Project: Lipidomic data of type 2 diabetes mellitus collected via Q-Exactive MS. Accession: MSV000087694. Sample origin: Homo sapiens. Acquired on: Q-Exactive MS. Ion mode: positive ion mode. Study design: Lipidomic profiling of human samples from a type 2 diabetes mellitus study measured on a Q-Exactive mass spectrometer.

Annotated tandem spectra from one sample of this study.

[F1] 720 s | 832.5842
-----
184.073,"100" = C5H15NO4P+
86.097,"19" = C5H12N+
125.000,"11" = C2H6O4P+
832.584,"8" = C48H83NO8P+ precursor
60.082,"3"
185.077,"2"
-----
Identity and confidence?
Level 3: PC 40:7 | C48H82NO8P | [M+H]+.

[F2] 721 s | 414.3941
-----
89.060,"100"
85.065,"13" = C5H9O+
298.311,"10" = C19H40NO+
119.086,"8" = C9H11+
60.045,"7" = C2H6NO+
92.022,"5"
382.369,"4" = C24H48NO2+ (CH4O lost)
414.392,"2" = C25H52NO3+ precursor
-----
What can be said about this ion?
Tentative composition C25H52NO3+. Confidence 0.82.

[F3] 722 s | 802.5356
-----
146.982,"100" = C2H5NaO4P+
802.535,"86" = C44H78NNaO8P+ precursor
86.097,"64" = C5H12N+
619.469,"43" = C32H69NaO7P+
184.073,"29"
743.462,"26"
91.055,"11" = C7H7+
95.086,"11" = C7H11+
620.475,"10"
313.274,"9"
71.074,"9"
67.055,"8" = C5H7+
81.070,"8" = C6H9+
71.086,"8" = C5H11+
57.071,"8" = C4H9+
79.055,"7" = C6H7+
93.070,"6" = C7H9+
131.085,"6" = C10H11+
105.070,"5" = C8H9+
117.070,"4" = C9H9+
597.488,"4"
85.102,"4" = C6H13+
119.086,"4"
109.101,"4"
125.000,"3"
83.086,"3"
744.463,"3"
69.070,"3"
-----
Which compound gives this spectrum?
The ion is C44H78NNaO8P+. Class: Glycerophospholipids. Confidence 0.97.

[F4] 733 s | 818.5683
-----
184.073,"100" = C5H15NO4P+
86.097,"23" = C5H12N+
125.000,"12" = C2H6O4P+
818.561,"7"
185.077,"4"
92.023,"4"
162.956,"4"
60.082,"3"
-----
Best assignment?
The ion is C47H81NO8P+. Class: Glycerophospholipids. Confidence 0.94.

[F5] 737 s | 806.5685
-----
184.073,"100" = C5H15NO4P+
86.097,"19" = C5H12N+
806.568,"11" = C46H81NO8P+ precursor
125.000,"10" = C2H6O4P+
146.982,"5"
60.082,"4"
185.077,"2"
-----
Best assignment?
Lipid PC 38:6 (C46H80NO8P, [M+H]+); chains and positions are not fixed. Confidence 0.99.

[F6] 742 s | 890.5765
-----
613.519,"100"
327.289,"25"
614.517,"20" = C39H68NO4+
184.074,"19"
95.086,"17" = C7H11+
81.070,"15" = C6H9+
79.055,"14" = C6H7+
119.086,"13" = C9H11+
91.055,"8" = C7H7+
67.055,"8" = C5H7+
93.071,"7" = C7H9+
71.086,"7" = C5H11+
105.070,"6" = C8H9+
83.086,"6" = C6H11+
69.071,"6" = C5H9+
85.102,"5" = C6H13+
203.181,"5" = C15H23+
86.097,"5"
107.086,"4" = C8H11+
161.133,"4"
217.116,"4"
148.876,"4"
133.101,"4"
554.522,"4"
109.102,"3"
-----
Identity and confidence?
phosphatidylinositol; PI 37:4; C46H81O13P; [M+NH4]+.

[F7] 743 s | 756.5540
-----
184.073,"100" = C5H15NO4P+
86.097,"17" = C5H12N+
756.554,"10" = C42H79NO8P+ precursor
125.000,"9" = C2H6O4P+
60.082,"3"
185.077,"2"
-----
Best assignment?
PC 34:3, C42H78NO8P, [M+H]+; phosphatidylcholine by its class-specific fragments.

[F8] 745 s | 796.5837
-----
198.089,"100" = C6H17NO4P+
184.073,"56" = C5H15NO4P+
86.097,"32" = C5H12N+
139.015,"23" = C3H8O4P+
796.591,"14" = C45H83NO8P+ precursor
222.013,"8"
60.082,"7" = C3H10N+
185.077,"5"
125.000,"5" = C2H6O4P+
71.074,"3"
92.021,"3"
-----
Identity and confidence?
The ion is C45H83NO8P+. Class: Glycerophospholipids. Confidence 0.98.

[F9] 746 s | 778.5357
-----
146.982,"100" = C2H5NaO4P+
778.536,"74" = C42H78NNaO8P+ precursor
86.097,"49" = C5H12N+
595.470,"24"
719.461,"17"
184.073,"17"
95.086,"11" = C7H11+
573.488,"10" = C35H66NaO4+
81.071,"10" = C6H9+
93.070,"9" = C7H9+
67.055,"8" = C5H7+
71.086,"7" = C5H11+
71.074,"6"
85.102,"6" = C6H13+
109.101,"6" = C8H13+
57.071,"6" = C4H9+
79.055,"6" = C6H7+
121.101,"5" = C9H13+
69.071,"4" = C5H9+
107.086,"4"
92.023,"4"
596.473,"4"
83.086,"3"
91.055,"3"
97.102,"3"
125.000,"3"
463.223,"2"
-----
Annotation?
Ion C42H78NNaO8P+, likely [M+Na]+ of C42H78NO8P; structure open. Class: Glycerophospholipids. Confidence 0.94.

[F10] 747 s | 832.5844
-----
184.073,"100" = C5H15NO4P+
86.097,"19" = C5H12N+
125.000,"11" = C2H6O4P+
832.585,"9" = C48H83NO8P+ precursor
60.082,"4" = C3H10N+
-----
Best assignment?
[M+H]+ of PC 40:7, C48H82NO8P (rule-based lipid annotation). Sum composition; the individual chains are not resolved.

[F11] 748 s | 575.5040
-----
575.504,"100" = C37H67O4+ precursor
81.071,"47" = C6H9+
95.086,"43" = C7H11+
67.055,"37" = C5H7+
109.102,"21" = C8H13+
71.086,"18" = C5H11+
57.071,"17" = C4H9+
69.071,"16" = C5H9+
85.102,"15" = C6H13+
93.070,"13" = C7H9+
83.086,"13" = C6H11+
79.055,"9" = C6H7+
123.117,"8" = C9H15+
97.102,"8" = C7H13+
92.020,"6"
121.102,"6" = C9H13+
55.055,"5" = C4H7+
107.086,"5" = C8H11+
91.055,"5" = C7H7+
147.117,"5" = C11H15+
63.946,"4"
279.233,"4" = C18H31O2+
119.086,"4" = C9H11+
105.070,"4" = C8H9+
137.132,"4" = C10H17+
133.101,"4" = C10H13+
135.117,"2" = C10H15+
239.237,"2"
-----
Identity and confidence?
The ion is C37H67O4+. Confidence 1.00.

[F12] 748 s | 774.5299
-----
575.504,"100" = C37H67O4+
102.055,"42" = C4H8NO2+
81.071,"29" = C6H9+
95.086,"27" = C7H11+
67.055,"25" = C5H7+
184.074,"19" = C5H15NO4P+
576.509,"19"
71.086,"14" = C5H11+
109.102,"13" = C8H13+
69.071,"10" = C5H9+
57.071,"10" = C4H9+
83.086,"10" = C6H11+
85.102,"9" = C6H13+
123.117,"6" = C9H15+
93.070,"5" = C7H9+
63.945,"5"
55.055,"5" = C4H7+
92.021,"4"
79.055,"4" = C6H7+
86.097,"4"
239.237,"4"
97.102,"3"
107.086,"2"
135.117,"2"
575.597,"2"
-----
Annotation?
Ion C41H77NO10P+, likely [M+H]+ of C41H76NO10P; structure open. Confidence 0.97.
Possible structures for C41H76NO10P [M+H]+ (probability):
CCCCCC=CCC=CCCCCCCCC(=O)OC(COC(=O)CCCCCCCCCCCCCCC)COP(=O)(O)OCCNCC(=O)O (30%)
CCCCCC=CCC=CCCCCCCCC(=O)OCC(COP(=O)(O)OCCNCC(=O)O)OC(=O)CCCCCCCCCCCCCCC (in silico) (3%)
something else (67%)
